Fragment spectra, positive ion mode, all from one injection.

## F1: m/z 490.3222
87.0442/11.6 (C4H7O2+)
89.0598/100.0 (C4H9O2+)
133.0860/58.6 (C6H13O3+)
177.1125/21.3 (C8H17O4+)
473.2976/4.3 (C21H45O11+ (NH3 lost))
Result: C21H48NO11+; most likely C21H44O11 as [M+NH4]+. No structure assigned. Class: Organooxygen compounds. (p = 0.99). tR 127 s.
Possible structures for C21H44O11 [M+NH4]+ (probability): COCCOCCOCCOCCOCCOCCOCCOCCOCCOCCO, p=30% | OCCOCCOCCOCCOCCCOCCOCCOCCOCCOCCO (in silico), p=3% | CC(O)COCCOCCOCCOCCOCCOCCOCCOCCOCCO, p=3% | none of these, p=64%

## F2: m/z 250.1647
59.0497/10.1 (C3H7O+)
84.9597/6.7
95.0856/100.0 (C7H11+)
102.0917/21.5
103.0391/10.0 (C4H7O3+)
116.1070/9.1
123.1172/11.0 (C9H15+)
124.9223/5.2
141.0912/9.4 (C8H13O2+)
159.1022/45.6 (C8H15O3+ (C3H9NO2 lost))
208.9431/6.0
215.1278/80.2 (C11H19O4+ (H2O + NH3 lost))
226.9238/7.3
232.9304/6.2
Result: The ion is C11H24NO5+. (p = 1.00). tR 123 s.

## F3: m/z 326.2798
58.0656/32.4 (C3H8N+)
84.0811/33.6 (C5H10N+)
87.0440/15.7 (C4H7O2+)
89.0599/23.6
123.1170/42.5 (C9H15+)
133.0862/8.1
136.0833/4.7
140.1439/6.3 (C9H18N+)
170.1177/17.5 (C9H16NO2+)
187.1440/7.9 (C9H19N2O2+)
253.1918/16.4 (C14H25N2O2+ (C4H11N lost))
264.1607/6.5
309.2518/8.6
326.2798/100.0 (C18H36N3O2+ precursor)
Result: C18H36N3O2+; most likely C18H35N3O2 as [M+H]+. No structure assigned. Class: Fatty Acyls. (p = 0.94). tR 104 s.
Possible structures for C18H35N3O2 [M+H]+ (probability): CC1(C)CC(NC(=O)CCCCCCCC(N)=O)CC(C)(C)N1 (in silico), p=19% | none of these, p=81%

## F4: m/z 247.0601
102.0912/4.9
124.0869/22.6
183.0433/4.8 (C12H7O2+ (CH2O2 + H2O lost))
201.0547/98.6 (C12H9O3+ (CH2O2 lost))
229.0497/100.0 (C13H9O4+ (H2O lost))
Result: C13H11O5+; most likely C13H10O5 as [M+H]+. No structure assigned. (p = 0.91). tR 120 s.

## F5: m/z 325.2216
55.0549/7.2 (C4H7+)
57.0340/100.0 (C3H5O+)
59.0496/87.5 (C3H7O+)
73.0287/37.6 (C3H5O2+)
75.0444/56.6 (C3H7O2+)
87.0444/9.4 (C4H7O2+)
91.0392/7.3 (C3H7O3+)
97.0648/14.7 (C6H9O+)
99.0805/10.8 (C6H11O+)
113.0601/18.2 (C6H9O2+)
115.0757/38.5 (C6H11O2+)
133.0858/55.7 (C6H13O3+)
173.1178/27.2 (C9H17O3+)
191.1282/9.6 (C9H19O4+)
Result: C15H33O7+; most likely C15H32O7 as [M+H]+. No structure assigned. (p = 0.94). tR 126 s.
Possible structures for C15H32O7 [M+H]+ (probability): CC(O)COCC(COCC(C)OCC(C)O)OCC(C)O, p=12% | CC(O)COC(C)COCC(O)COC(C)COC(C)CO, p=5% | none of these, p=83%

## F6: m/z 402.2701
87.0440/7.0 (C4H7O2+)
89.0598/100.0 (C4H9O2+)
133.0860/58.8 (C6H13O3+)
177.1122/14.7 (C8H17O4+)
385.2439/10.0 (C17H37O9+ (NH3 lost))
Result: C17H40NO9+; most likely C17H36O9 as [M+NH4]+. No structure assigned. Class: Organooxygen compounds. (p = 0.98). tR 118 s.
Possible structures for C17H36O9 [M+NH4]+ (probability): COCCOCCOCCOCCOCCOCCOCCOCCO, p=23% | OCCOCCOCCOCCCOCCOCCOCCOCCO (in silico), p=6% | OCCOCCOCCCOCCOCCOCCOCCOCCO (in silico), p=3% | none of these, p=68%

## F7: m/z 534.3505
59.0495/5.7 (C3H7O+)
87.0441/13.1 (C4H7O2+)
89.0598/100.0 (C4H9O2+)
131.0707/4.0 (C6H11O3+)
133.0860/56.0 (C6H13O3+)
177.1124/12.6 (C8H17O4+)
Result: C23H52NO12+; most likely C23H48O12 as [M+NH4]+. No structure assigned. Class: Organooxygen compounds. (p = 0.99). tR 129 s.
Possible structures for C23H48O12 [M+NH4]+ (probability): CC(O)COCCOCCOCCOCCOCCOCCOCCOCCOCCOCCO, p=30% | COCCOCCOCCOCCOCCOCCOCCOCCOCCOCCOCCO, p=28% | OCCCOCCOCCOCCOCCOCCOCCOCCOCCOCCOCCO, p=12% | CC(CO)OCCOCCOCCOCCOCCOCCOCCOCCOCCOCCO (in silico), p=3% | none of these, p=27%

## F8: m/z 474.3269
59.0496/17.4 (C3H7O+)
87.0441/21.7 (C4H7O2+)
89.0598/100.0 (C4H9O2+)
99.0441/6.1 (C5H7O2+)
103.0753/6.4 (C5H11O2+)
107.0853/6.7 (C8H11+)
125.0960/27.7 (C8H13O+)
133.0860/59.1 (C6H13O3+)
147.1014/5.2 (C7H15O3+)
159.0648/15.8 (C7H11O4+)
177.1124/12.2 (C8H17O4+)
202.1070/13.9 (C9H16NO4+)
216.1232/16.2 (C10H18NO4+)
373.1977/18.3
Result: C21H48NO10+; most likely C21H44O10 as [M+NH4]+. No structure assigned. (p = 0.94). tR 141 s.
Possible structures for C21H44O10 [M+NH4]+ (probability): CCOCCOCCOCCOCCOCCOCCOCCOCCOCCOC, p=12% | none of these, p=88%

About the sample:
Source given for the study: environmental samples
Mass spectrometer: Q Exactive
Study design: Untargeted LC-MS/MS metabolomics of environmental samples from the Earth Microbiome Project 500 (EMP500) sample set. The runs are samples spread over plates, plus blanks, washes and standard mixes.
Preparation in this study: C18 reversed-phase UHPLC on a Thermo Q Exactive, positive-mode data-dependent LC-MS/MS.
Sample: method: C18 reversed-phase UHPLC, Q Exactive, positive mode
Data set: EMP 500 Metabolomics
Accession: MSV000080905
